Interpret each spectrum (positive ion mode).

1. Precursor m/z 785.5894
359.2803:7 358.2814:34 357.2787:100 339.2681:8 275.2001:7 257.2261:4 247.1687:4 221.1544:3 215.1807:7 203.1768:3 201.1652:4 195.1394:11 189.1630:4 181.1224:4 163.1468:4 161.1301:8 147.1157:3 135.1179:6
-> The ion is C48H81O8+. tR 8.2 min.
Peak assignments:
  m/z 357.2787 C24H37O2+
  m/z 339.2681 C24H35O+
  m/z 275.2001 C18H27O2+
Chance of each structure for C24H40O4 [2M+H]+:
  Deoxycholic acid, CC(CCC(=O)O)C1CCC2C3CCC4CC(O)CCC4(C)C3CC(O)C12C (30%)
  ChenoDeoxyCholic acid, CC(CCC(=O)O)C1CCC2C3C(O)CC4CC(O)CCC4(C)C3CCC12C (13%)
  Hyodeoxycholic acid, CC(CCC(=O)O)C1CCC2C3CC(O)C4CC(O)CCC4(C)C3CCC12C (5%)
  CC(CCC(=O)O)C1CCC2C3CCC4CC(O)CCC4(C)C3C(O)CC12C (4%)
  1beta,3alpha-Dihydroxy-5beta-cholan-24-oic Acid, CC(CCC(=O)O)C1CCC2C3CCC4CC(O)CC(O)C4(C)C3CCC12C (3%)
  none of these (45%)

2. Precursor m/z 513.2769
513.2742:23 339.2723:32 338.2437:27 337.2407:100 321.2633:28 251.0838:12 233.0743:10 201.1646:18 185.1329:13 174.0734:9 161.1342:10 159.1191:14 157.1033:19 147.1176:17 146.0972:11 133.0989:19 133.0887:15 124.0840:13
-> Unknown. tR 6.7 min.

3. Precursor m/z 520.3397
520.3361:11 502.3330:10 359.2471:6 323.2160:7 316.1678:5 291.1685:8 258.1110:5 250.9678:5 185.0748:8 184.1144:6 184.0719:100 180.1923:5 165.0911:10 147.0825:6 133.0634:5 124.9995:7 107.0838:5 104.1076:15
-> Lipid: LPC 18:2 (C26H50NO7P, [M+H]+). tR 8.8 min.
Peak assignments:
  m/z 520.3361 C26H51NO7P+ (precursor)
  m/z 316.1678 C15H27NO4P+
  m/z 258.1110 C15H16NO3+
  m/z 184.0719 C5H15NO4P+
  m/z 165.0911 C10H13O2+
  m/z 133.0634 C9H9O+
  m/z 124.9995 C2H6O4P+
  m/z 104.1076 C5H14NO+

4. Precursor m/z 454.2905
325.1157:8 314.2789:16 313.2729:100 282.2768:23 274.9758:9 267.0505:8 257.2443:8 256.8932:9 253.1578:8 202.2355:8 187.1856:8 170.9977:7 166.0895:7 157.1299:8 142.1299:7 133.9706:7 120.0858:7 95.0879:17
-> LPE 16:0, C21H44NO7P, [M+H]+; lysophosphatidylethanolamine by its class-specific fragments. tR 8.9 min.
Peak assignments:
  m/z 313.2729 C19H37O3+
  m/z 282.2768 C18H36NO+

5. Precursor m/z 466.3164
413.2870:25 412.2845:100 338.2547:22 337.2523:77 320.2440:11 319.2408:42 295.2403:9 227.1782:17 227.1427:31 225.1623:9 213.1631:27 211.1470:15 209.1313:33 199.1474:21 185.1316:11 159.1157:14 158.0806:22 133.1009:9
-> Neutral formula C26H43NO6 ([M+H]+); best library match glycocholic acid, SMILES CC(CCC(=O)NCC(=O)O)C1CCC2C3C(O)CC4CC(O)CCC4(C)C3CC(O)C12C. tR 6.4 min.
Peak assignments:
  m/z 412.2845 C26H38NO3+
  m/z 337.2523 C24H33O+
  m/z 319.2408 C24H31+
  m/z 227.1782 C17H23+
  m/z 227.1427 C16H19O+
  m/z 225.1623 C17H21+
  m/z 213.1631 C16H21+
  m/z 211.1470 C16H19+
  m/z 209.1313 C16H17+
  m/z 199.1474 C15H19+
  m/z 185.1316 C14H17+
  m/z 159.1157 C12H15+
  m/z 158.0806 C7H12NO3+
  m/z 133.1009 C10H13+

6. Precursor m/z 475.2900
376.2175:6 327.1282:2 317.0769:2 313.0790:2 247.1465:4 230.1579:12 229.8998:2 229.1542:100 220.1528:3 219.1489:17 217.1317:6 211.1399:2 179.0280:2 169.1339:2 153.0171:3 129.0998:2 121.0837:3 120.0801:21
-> C25H39N4O5+; most likely C25H38N4O5 as [M+H]+. No structure assigned. tR 4.6 min.
Peak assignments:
  m/z 247.1465 C19H19+
  m/z 229.1542 C11H21N2O3+
  m/z 219.1489 C13H19N2O+
  m/z 217.1317 C13H17N2O+
  m/z 120.0801 C8H10N+
Chance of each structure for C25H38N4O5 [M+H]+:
  CCC(C)C(NC(=O)C1CCCN1C(=O)C(Cc1ccccc1)NC(=O)C(N)C(C)C)C(=O)O (in silico) (12%)
  CC(C)CC(NC(=O)C1CCCN1C(=O)C(Cc1ccccc1)NC(=O)C(N)C(C)C)C(=O)O (in silico) (5%)
  none of these (83%)

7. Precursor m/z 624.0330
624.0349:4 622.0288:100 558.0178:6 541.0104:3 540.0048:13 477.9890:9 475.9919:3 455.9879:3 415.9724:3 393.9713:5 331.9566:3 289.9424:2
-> Unassigned. tR 7.8 min.

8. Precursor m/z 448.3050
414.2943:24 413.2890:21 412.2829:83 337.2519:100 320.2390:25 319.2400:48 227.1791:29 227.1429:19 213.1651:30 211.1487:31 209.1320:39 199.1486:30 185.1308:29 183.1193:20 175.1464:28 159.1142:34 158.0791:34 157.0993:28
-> The ion is C26H42NO5+. Likely class: Steroids and steroid derivatives. tR 6.4 min.
Peak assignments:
  m/z 412.2829 C26H38NO3+
  m/z 337.2519 C24H33O+
  m/z 319.2400 C24H31+
  m/z 227.1791 C17H23+
  m/z 227.1429 C16H19O+
  m/z 211.1487 C16H19+
  m/z 209.1320 C16H17+
  m/z 199.1486 C15H19+
  m/z 185.1308 C14H17+

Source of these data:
Listed for the study as a whole: Homo sapiens, Rattus norvegicus
Instrument: maXis
Preparation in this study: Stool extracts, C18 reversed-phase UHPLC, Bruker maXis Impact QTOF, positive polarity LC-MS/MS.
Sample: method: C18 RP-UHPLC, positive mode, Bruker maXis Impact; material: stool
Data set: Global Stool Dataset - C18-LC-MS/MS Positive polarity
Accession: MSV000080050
